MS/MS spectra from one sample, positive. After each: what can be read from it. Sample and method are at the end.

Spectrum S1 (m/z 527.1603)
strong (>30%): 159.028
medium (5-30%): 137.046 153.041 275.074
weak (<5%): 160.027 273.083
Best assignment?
Ion formula C20H24N8NaO8+; adduct and structure open. Elutes at 0.4 min.
Chance of each structure for C10H12N4O4 [2M+Na]+: Deoxyinosine, O=c1[nH]cnc2c1ncn2C1CC(O)C(CO)O1: 0.30; O=c1[nH]cnc2c1ncn2C1OC(CO)CC1O: 0.03; not listed: 0.67

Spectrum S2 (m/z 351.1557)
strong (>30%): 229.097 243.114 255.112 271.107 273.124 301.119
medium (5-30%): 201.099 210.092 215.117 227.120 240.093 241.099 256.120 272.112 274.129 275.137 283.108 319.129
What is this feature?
C17H23N2O6+; most likely C17H22N2O6 as [M+H]+. No structure assigned. Elutes at 3.1 min.
Peak assignments: 319.129 C16H19N2O5+ (CH4O lost); 301.119 C16H17N2O4+ (CH6O2 lost); 283.108 C16H15N2O3+ (CH8O3 lost); 273.124 C15H17N2O3+ (C2H6O3 lost); 256.120 C12H18NO5+ (C5H5NO lost); 243.114 C14H15N2O2+ (C3H8O4 lost); 241.099 C14H13N2O2+ (C3H10O4 lost); 227.120 C14H15N2O+ (C3H8O5 lost); 210.092 C14H12NO+ (C3H11NO5 lost)

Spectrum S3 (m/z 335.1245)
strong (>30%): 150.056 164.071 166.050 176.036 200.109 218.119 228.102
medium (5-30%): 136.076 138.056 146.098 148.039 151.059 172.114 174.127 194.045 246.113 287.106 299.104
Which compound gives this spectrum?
Ion formula C16H19N2O6+; adduct and structure open. Elutes at 3.8 min.
Peak assignments: 299.104 C16H15N2O4+ (2 H2O lost); 287.106 C15H15N2O4+ (CH4O2 lost); 246.113 C14H16NO3+ (C2H3NO3 lost); 228.102 C14H14NO2+ (C2H5NO4 lost); 218.119 C13H16NO2+ (C3H3NO4 lost); 200.109 C13H14NO+ (C3H5NO5 lost); 194.045 C9H8NO4+ (C7H11NO2 lost); 176.036 C9H6NO3+ (C7H13NO3 lost); 172.114 C12H14N+ (C4H5NO6 lost); 166.050 C8H8NO3+ (C8H11NO3 lost); 164.071 C9H10NO2+ (C7H9NO4 lost); 150.056 C8H8NO2+ (C8H11NO4 lost); 148.039 C8H6NO2+ (C8H13NO4 lost); 146.098 C10H12N+ (C6H7NO6 lost); 138.056 C7H8NO2+ (C9H11NO4 lost); 136.076 C8H10NO+ (C8H9NO5 lost)

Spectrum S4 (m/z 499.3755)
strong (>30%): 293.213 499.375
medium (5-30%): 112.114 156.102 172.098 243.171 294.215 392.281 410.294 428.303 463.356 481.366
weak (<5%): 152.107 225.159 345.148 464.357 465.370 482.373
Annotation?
Ion formula C27H51N2O6+; adduct and structure open. Class: Fatty Acyls. Elutes at 4.5 min.
Peak assignments: 499.375 C27H51N2O6+ (precursor); 481.366 C27H49N2O5+ (H2O lost); 463.356 C27H47N2O4+ (2 H2O lost); 428.303 C23H42NO6+ (C4H9N lost); 410.294 C23H40NO5+ (C4H11NO lost); 293.213 C18H29O3+; 243.171 C12H23N2O3+; 225.159 C12H21N2O2+; 172.098 C8H14NO3+; 156.102 C8H14NO2+; 152.107 C9H14NO+; 112.114 C7H14N+

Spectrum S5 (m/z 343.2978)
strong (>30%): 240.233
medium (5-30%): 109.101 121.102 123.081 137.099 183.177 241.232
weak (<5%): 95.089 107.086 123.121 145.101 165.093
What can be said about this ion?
Ion formula C19H39N2O3+; adduct and structure open. Class: Carboxylic acids and derivatives. Elutes at 5.2 min.
Peak assignments: 240.233 C15H30NO+ (C4H9NO2 lost); 183.177 C12H23O+ (C7H16N2O2 lost); 165.093 C10H13O2+ (C9H26N2O lost); 145.101 C11H13+ (C8H26N2O3 lost); 123.081 C8H11O+; 121.102 C9H13+; 109.101 C8H13+; 107.086 C8H11+

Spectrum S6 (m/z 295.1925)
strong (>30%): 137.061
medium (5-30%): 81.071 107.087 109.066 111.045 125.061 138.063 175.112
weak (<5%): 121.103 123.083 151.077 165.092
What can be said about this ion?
C17H27O4+; most likely C17H26O4 as [M+H]+. No structure assigned. Elutes at 5.2 min.
Peak assignments: 175.112 C12H15O+ (C5H12O3 lost); 165.092 C10H13O2+ (C7H14O2 lost); 151.077 C9H11O2+ (C8H16O2 lost); 125.061 C7H9O2+ (C10H18O2 lost); 121.103 C9H13+ (C8H14O4 lost); 111.045 C6H7O2+ (C11H20O2 lost); 109.066 C7H9O+ (C10H18O3 lost); 107.087 C8H11+ (C9H16O4 lost); 81.071 C6H9+

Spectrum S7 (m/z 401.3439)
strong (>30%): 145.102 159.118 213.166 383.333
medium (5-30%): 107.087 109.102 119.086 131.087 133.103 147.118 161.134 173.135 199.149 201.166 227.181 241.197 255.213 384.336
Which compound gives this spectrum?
5beta-Cholestane-3alpha,7alpha,12alpha,26-tetrol, C27H48O4, [M+H-2H2O]+, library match (level 2). SMILES CC(CO)CCCC(C)C1CCC2C3C(O)CC4CC(O)CCC4(C)C3CC(O)C12C Regioisomers cannot be ruled out by MS2. Compound class: Lipids and lipid-like molecules > Steroids and steroid derivatives. Elutes at 5.5 min.
Peak assignments: 383.333 C27H43O+ (H2O lost); 255.213 C19H27+ (C8H18O2 lost); 241.197 C18H25+ (C9H20O2 lost); 227.181 C17H23+ (C10H22O2 lost); 213.166 C16H21+ (C11H24O2 lost); 201.166 C15H21+; 199.149 C15H19+; 173.135 C13H17+; 161.134 C12H17+; 159.118 C12H15+; 147.118 C11H15+; 145.102 C11H13+; 133.103 C10H13+; 131.087 C10H11+; 119.086 C9H11+; 109.102 C8H13+; 107.087 C8H11+

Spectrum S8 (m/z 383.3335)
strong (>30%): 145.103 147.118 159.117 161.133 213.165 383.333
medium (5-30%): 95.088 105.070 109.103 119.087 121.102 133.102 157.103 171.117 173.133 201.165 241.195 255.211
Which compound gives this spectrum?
Ion formula C27H43O+; adduct and structure open. Class: Steroids and steroid derivatives. Possibly an in-source product of S7. Elutes at 5.5 min.
Peak assignments: 383.333 C27H43O+ (precursor); 255.211 C19H27+ (C8H16O lost); 241.195 C18H25+ (C9H18O lost); 213.165 C16H21+ (C11H22O lost); 201.165 C15H21+ (C12H22O lost); 173.133 C13H17+; 171.117 C13H15+; 161.133 C12H17+; 159.117 C12H15+; 157.103 C12H13+; 147.118 C11H15+; 145.103 C11H13+; 133.102 C10H13+; 121.102 C9H13+; 119.087 C9H11+; 109.103 C8H13+; 105.070 C8H9+; 95.088 C7H11+

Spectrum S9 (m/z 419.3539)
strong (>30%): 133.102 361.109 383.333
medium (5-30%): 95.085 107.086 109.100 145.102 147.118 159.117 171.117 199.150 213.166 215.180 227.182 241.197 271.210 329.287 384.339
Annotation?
Ion formula C27H47O3+; adduct and structure open. Class: Steroids and steroid derivatives. Elutes at 5.5 min.
Peak assignments: 383.333 C27H43O+ (2 H2O lost); 329.287 C23H37O+ (C4H10O2 lost); 227.182 C17H23+ (C10H24O3 lost); 215.180 C16H23+; 213.166 C16H21+; 199.150 C15H19+; 171.117 C13H15+; 159.117 C12H15+; 147.118 C11H15+; 145.102 C11H13+; 133.102 C10H13+; 107.086 C8H11+; 95.085 C7H11+
Chance of each structure: cholest-5-ene-3beta,7alpha,26-triol, CC(CO)CCCC(C)C1CCC2C3C(O)C=C4CC(O)CCC4(C)C3CCC12C as [M+H]+: 0.25; 5beta-cholestane-3alpha,7alpha,12alpha,26-tetrol, CC(CO)CCCC(C)C1CCC2C3C(O)CC4CC(O)CCC4(C)C3CC(O)C12C as [M+H-H2O]+: 0.12; CC(CO)CCCC(C)C1CC(O)C2=C3CCC4CC(O)CCC4(C)C3CCC21C as [M+H]+: 0.05; 16alpha,27-dihydroxycholesterol, CC(CO)CCCC(C)C1C(O)CC2C3CC=C4CC(O)CCC4(C)C3CCC21C as [M+H]+: 0.05; not listed: 0.53

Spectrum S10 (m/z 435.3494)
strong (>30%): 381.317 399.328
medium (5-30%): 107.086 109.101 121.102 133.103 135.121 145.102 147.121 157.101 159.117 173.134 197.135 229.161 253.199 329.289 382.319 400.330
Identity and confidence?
Ion formula C27H47O4+; adduct and structure open. Class: Steroids and steroid derivatives. Elutes at 5.5 min.
Peak assignments: 399.328 C27H43O2+ (2 H2O lost); 381.317 C27H41O+ (3 H2O lost); 329.289 C23H37O+ (C4H10O3 lost); 229.161 C16H21O+; 197.135 C15H17+; 173.134 C13H17+; 159.117 C12H15+; 157.101 C12H13+; 145.102 C11H13+; 133.103 C10H13+; 121.102 C9H13+; 109.101 C8H13+; 107.086 C8H11+
Chance of each structure for C27H46O4 [M+H]+: 7alpha,12alpha,26-trihydroxy-5beta-cholestan-3-one, CC(CO)CCCC(C)C1CCC2C3C(O)CC4CC(=O)CCC4(C)C3CC(O)C12C: 0.19; 7alpha,12alpha,24-trihydroxy-5beta-cholestan-3-one, CC(C)C(O)CCC(C)C1CCC2C3C(O)CC4CC(=O)CCC4(C)C3CC(O)C12C: 0.03; not listed: 0.78

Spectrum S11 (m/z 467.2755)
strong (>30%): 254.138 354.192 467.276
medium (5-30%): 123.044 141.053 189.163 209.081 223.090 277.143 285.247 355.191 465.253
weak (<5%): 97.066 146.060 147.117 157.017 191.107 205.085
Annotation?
C22H40N2NaO7+; most likely C22H40N2O7 as [M+Na]+. No structure assigned. Class: Peptidomimetics. Elutes at 5.6 min.
Peak assignments: 467.276 C22H40N2NaO7+ (precursor); 223.090 C14H11N2O+; 97.066 C6H9O+

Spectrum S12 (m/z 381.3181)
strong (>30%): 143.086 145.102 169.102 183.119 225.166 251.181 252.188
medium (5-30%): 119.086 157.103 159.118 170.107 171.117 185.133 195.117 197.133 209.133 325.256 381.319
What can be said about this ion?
Ion formula C27H41O+; adduct and structure open. Elutes at 5.9 min.
Peak assignments: 381.319 C27H41O+ (precursor); 325.256 C23H33O+ (C4H8 lost); 251.181 C19H23+ (C8H18O lost); 225.166 C17H21+ (C10H20O lost); 209.133 C16H17+ (C11H24O lost); 197.133 C15H17+ (C12H24O lost); 195.117 C15H15+ (C12H26O lost); 185.133 C14H17+ (C13H24O lost); 183.119 C14H15+ (C13H26O lost); 171.117 C13H15+; 169.102 C13H13+; 159.118 C12H15+; 157.103 C12H13+; 145.102 C11H13+; 143.086 C11H11+; 119.086 C9H11+

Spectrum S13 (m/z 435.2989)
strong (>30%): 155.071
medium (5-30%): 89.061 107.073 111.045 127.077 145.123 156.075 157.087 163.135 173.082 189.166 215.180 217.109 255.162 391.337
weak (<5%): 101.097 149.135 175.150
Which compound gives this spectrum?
C22H42O8, [M+H]+: Bis[2-(2-butoxyethoxy)ethyl] hexandioate or an isomer (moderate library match). CCCCOCCOCCOC(=O)CCCCC(=O)OCCOCCOCCCC. Elutes at 6.5 min.
Peak assignments: 217.109 C10H17O5+; 173.082 C8H13O4+; 163.135 C8H19O3+; 157.087 C8H13O3+; 155.071 C8H11O3+; 145.123 C8H17O2+; 127.077 C7H11O2+; 111.045 C6H7O2+; 107.073 C4H11O3+; 101.097 C6H13O+; 89.061 C4H9O2+

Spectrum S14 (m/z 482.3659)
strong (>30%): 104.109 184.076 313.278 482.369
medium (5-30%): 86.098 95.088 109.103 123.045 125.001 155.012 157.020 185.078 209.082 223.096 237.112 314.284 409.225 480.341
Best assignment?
C24H53NO6P+; most likely C24H52NO6P as [M+H]+. No structure assigned. Class: Glycerophospholipids. Elutes at 6.7 min.
Peak assignments: 482.369 C24H53NO6P+ (precursor); 125.001 C2H6O4P+; 109.103 C8H13+; 104.109 C5H14NO+; 95.088 C7H11+; 86.098 C5H12N+

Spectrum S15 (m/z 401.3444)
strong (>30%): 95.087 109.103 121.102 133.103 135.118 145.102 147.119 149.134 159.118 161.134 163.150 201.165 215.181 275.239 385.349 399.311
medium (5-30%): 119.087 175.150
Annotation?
Level 3: related to the [M+H-H2O]+ ion of 5beta-Cholestane-3alpha,7alpha,26-triol, CC(CO)CCCC(C)C1CCC2C3C(O)CC4CC(O)CCC4(C)C3CCC12C, with -H2 (-2.0157 Da). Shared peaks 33, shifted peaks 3. Ion formula C27H45O2+. Treat the relationship as a lead only. Elutes at 7.2 min.
Peak assignments: 275.239 C19H31O+ (C8H14O lost); 215.181 C16H23+ (C11H22O2 lost); 201.165 C15H21+; 175.150 C13H19+; 163.150 C12H19+; 161.134 C12H17+; 159.118 C12H15+; 149.134 C11H17+; 147.119 C11H15+; 145.102 C11H13+; 135.118 C10H15+; 133.103 C10H13+; 121.102 C9H13+; 119.087 C9H11+; 109.103 C8H13+; 95.087 C7H11+

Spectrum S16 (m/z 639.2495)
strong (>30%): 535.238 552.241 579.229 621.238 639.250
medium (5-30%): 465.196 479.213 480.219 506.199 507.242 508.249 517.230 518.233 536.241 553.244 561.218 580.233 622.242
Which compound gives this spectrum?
C35H35N4O8+; most likely C35H34N4O8 as [M+H]+. No structure assigned. Class: Tetrapyrroles and derivatives. Elutes at 7.3 min.
Peak assignments: 639.250 C35H35N4O8+ (precursor); 621.238 C35H33N4O7+ (H2O lost); 579.229 C33H31N4O6+ (C2H4O2 lost); 561.218 C33H29N4O5+ (C2H6O3 lost); 508.249 C33H34NO4+ (C2HN3O4 lost)

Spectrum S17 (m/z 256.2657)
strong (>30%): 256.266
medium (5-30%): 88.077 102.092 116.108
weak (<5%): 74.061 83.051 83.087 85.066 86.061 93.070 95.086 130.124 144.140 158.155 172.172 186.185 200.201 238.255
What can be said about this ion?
Level 3: C16H33NO | [M+H]+ | Palmitamide or isomer | CCCCCCCCCCCCCCCC(N)=O In shorthand, FA 16:0 amide. The spectrum does not place double bonds or branches. (Fatty Acyls). Elutes at 7.7 min.
Peak assignments: 256.266 C16H34NO+ (precursor); 186.185 C11H24NO+ (C5H10 lost); 172.172 C10H22NO+ (C6H12 lost); 158.155 C9H20NO+ (C7H14 lost); 144.140 C8H18NO+ (C8H16 lost); 130.124 C7H16NO+ (C9H18 lost); 116.108 C6H14NO+ (C10H20 lost); 102.092 C5H12NO+ (C11H22 lost); 88.077 C4H10NO+ (C12H24 lost); 86.061 C4H8NO+ (C12H26 lost); 83.087 C6H11+ (C10H23NO lost); 74.061 C3H8NO+ (C13H26 lost)

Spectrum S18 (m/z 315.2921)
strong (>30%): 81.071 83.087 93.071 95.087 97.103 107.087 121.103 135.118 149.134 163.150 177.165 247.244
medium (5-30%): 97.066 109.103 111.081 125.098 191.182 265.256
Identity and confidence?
C19H39O3+; most likely C19H38O3 as [M+H]+. No structure assigned. Elutes at 8.0 min.
Peak assignments: 265.256 C18H33O+ (CH6O2 lost); 247.244 C18H31+ (CH8O3 lost); 163.150 C12H19+ (C7H20O3 lost); 149.134 C11H17+ (C8H22O3 lost); 135.118 C10H15+ (C9H24O3 lost); 125.098 C8H13O+ (C11H26O2 lost); 121.103 C9H13+ (C10H26O3 lost); 111.081 C7H11O+; 109.103 C8H13+; 107.087 C8H11+; 97.103 C7H13+; 97.066 C6H9O+; 95.087 C7H11+; 93.071 C7H9+; 83.087 C6H11+; 81.071 C6H9+

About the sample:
Organism or sample type: Ceratotherium simum simum
Mass spectrometer: maXis
Study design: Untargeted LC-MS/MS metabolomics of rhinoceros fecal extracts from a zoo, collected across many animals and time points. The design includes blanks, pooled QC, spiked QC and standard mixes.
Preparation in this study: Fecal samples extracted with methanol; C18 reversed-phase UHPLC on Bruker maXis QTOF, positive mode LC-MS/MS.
Material: feces
Extract: methanol
Method: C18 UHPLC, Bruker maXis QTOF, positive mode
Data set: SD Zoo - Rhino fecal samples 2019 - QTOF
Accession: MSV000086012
